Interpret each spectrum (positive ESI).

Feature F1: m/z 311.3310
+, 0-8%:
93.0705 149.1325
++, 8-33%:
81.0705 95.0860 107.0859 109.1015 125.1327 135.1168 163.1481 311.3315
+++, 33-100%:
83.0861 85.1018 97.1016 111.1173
Best ion formula, uncertain: C21H43O+. Observed at 0.5 min.
Ranked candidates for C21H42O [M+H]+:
henicosan-6-one, CCCCCCCCCCCCCCCC(=O)CCCCC 0.08
6Z-Heneicosen-11-ol, CCCCCC=CCCCC(O)CCCCCCCCCC 0.03
henicosan-5-one, CCCCCCCCCCCCCCCCC(=O)CCCC 0.03
something else 0.86
Fragment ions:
m/z 311.3315 C21H43O+ (precursor)
m/z 125.1327 C9H17+
m/z 111.1173 C8H15+
m/z 109.1015 C8H13+
m/z 97.1016 C7H13+
m/z 95.0860 C7H11+
m/z 85.1018 C6H13+
m/z 83.0861 C6H11+
m/z 81.0705 C6H9+

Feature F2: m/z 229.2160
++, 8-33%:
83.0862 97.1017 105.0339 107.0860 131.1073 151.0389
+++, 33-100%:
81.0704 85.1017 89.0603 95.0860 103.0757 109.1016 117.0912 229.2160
Likely formula C14H28O2 ([M+H]+, ion C14H29O2+). Class: Fatty Acyls. Observed at 0.2 min.
Ranked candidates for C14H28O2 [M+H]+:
Ethyl dodecanoate, CCCCCCCCCCCC(=O)OCC 0.08
Myristic acid, CCCCCCCCCCCCCC(=O)O 0.07
something else 0.85
Fragment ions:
m/z 229.2160 C14H29O2+ (precursor)
m/z 131.1073 C7H15O2+ (C7H14 lost)
m/z 117.0912 C6H13O2+
m/z 109.1016 C8H13+
m/z 107.0860 C8H11+
m/z 103.0757 C5H11O2+
m/z 97.1017 C7H13+
m/z 95.0860 C7H11+
m/z 85.1017 C6H13+
m/z 83.0862 C6H11+
m/z 81.0704 C6H9+

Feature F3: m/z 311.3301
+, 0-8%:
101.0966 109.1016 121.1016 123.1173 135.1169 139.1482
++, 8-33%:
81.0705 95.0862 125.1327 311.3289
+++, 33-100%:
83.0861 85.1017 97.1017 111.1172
Best ion formula, uncertain: C21H43O+. Observed at 0.2 min.
Ranked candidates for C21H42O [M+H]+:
henicosan-6-one, CCCCCCCCCCCCCCCC(=O)CCCCC 0.08
6Z-Heneicosen-11-ol, CCCCCC=CCCCC(O)CCCCCCCCCC 0.03
henicosan-5-one, CCCCCCCCCCCCCCCCC(=O)CCCC 0.03
something else 0.86
Fragment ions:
m/z 311.3289 C21H43O+ (precursor)
m/z 125.1327 C9H17+
m/z 111.1172 C8H15+
m/z 109.1016 C8H13+
m/z 97.1017 C7H13+
m/z 95.0862 C7H11+
m/z 85.1017 C6H13+
m/z 83.0861 C6H11+
m/z 81.0705 C6H9+

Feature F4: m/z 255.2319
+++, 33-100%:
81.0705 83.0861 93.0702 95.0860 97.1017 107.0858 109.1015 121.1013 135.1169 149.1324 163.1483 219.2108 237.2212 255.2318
Ion formula C16H31O2+; adduct and structure open. Class: Fatty Acyls. Observed at 0.3 min.
Fragment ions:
m/z 255.2318 C16H31O2+ (precursor)
m/z 237.2212 C16H29O+ (H2O lost)
m/z 219.2108 C16H27+ (2 H2O lost)
m/z 135.1169 C10H15+
m/z 121.1013 C9H13+
m/z 109.1015 C8H13+
m/z 107.0858 C8H11+
m/z 97.1017 C7H13+
m/z 95.0860 C7H11+
m/z 93.0702 C7H9+
m/z 83.0861 C6H11+
m/z 81.0705 C6H9+

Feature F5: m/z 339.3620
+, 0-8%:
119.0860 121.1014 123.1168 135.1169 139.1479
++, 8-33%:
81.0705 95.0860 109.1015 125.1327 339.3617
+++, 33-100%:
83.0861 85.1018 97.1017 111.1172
Likely formula C23H46O ([M+H]+, ion C23H47O+). Observed at 0.2 min.
Fragment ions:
m/z 339.3617 C23H47O+ (precursor)
m/z 125.1327 C9H17+
m/z 123.1168 C9H15+
m/z 111.1172 C8H15+
m/z 109.1015 C8H13+
m/z 97.1017 C7H13+
m/z 95.0860 C7H11+
m/z 85.1018 C6H13+
m/z 83.0861 C6H11+
m/z 81.0705 C6H9+

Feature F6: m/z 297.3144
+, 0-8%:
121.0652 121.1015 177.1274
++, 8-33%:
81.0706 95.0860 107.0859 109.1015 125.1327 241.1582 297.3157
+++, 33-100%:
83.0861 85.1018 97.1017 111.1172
Best ion formula, uncertain: C20H41O+. Observed at 0.2 min.
Fragment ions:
m/z 297.3157 C20H41O+ (precursor)
m/z 125.1327 C9H17+
m/z 111.1172 C8H15+
m/z 109.1015 C8H13+
m/z 97.1017 C7H13+
m/z 95.0860 C7H11+
m/z 85.1018 C6H13+
m/z 83.0861 C6H11+
m/z 81.0706 C6H9+

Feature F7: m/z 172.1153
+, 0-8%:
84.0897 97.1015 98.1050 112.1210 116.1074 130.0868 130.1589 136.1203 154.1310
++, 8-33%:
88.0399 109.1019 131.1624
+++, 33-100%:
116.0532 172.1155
Ion formula C9H18NS+; adduct and structure open. May be an in-source fragment. Observed at 0.2 min.
Fragment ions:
m/z 172.1155 C9H18NS+ (precursor)
m/z 116.0532 C5H10NS+ (C4H8 lost)
m/z 109.1019 C8H13+ (CH5NS lost)
m/z 97.1015 C7H13+ (C2H5NS lost)

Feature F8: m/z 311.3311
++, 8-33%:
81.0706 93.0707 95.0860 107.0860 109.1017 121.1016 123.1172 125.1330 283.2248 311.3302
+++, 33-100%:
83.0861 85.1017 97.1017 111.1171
Best ion formula, uncertain: C21H43O+. Observed at 0.4 min.
Ranked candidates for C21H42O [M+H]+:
henicosan-6-one, CCCCCCCCCCCCCCCC(=O)CCCCC 0.08
6Z-Heneicosen-11-ol, CCCCCC=CCCCC(O)CCCCCCCCCC 0.03
henicosan-5-one, CCCCCCCCCCCCCCCCC(=O)CCCC 0.03
something else 0.86
Fragment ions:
m/z 311.3302 C21H43O+ (precursor)
m/z 125.1330 C9H17+
m/z 123.1172 C9H15+
m/z 111.1171 C8H15+
m/z 109.1017 C8H13+
m/z 97.1017 C7H13+
m/z 95.0860 C7H11+
m/z 85.1017 C6H13+
m/z 83.0861 C6H11+
m/z 81.0706 C6H9+

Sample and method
MS platform: Q Exactive
Preparation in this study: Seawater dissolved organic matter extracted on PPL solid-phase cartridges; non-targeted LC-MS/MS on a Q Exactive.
Sample metadata: run type: pooled QC
Data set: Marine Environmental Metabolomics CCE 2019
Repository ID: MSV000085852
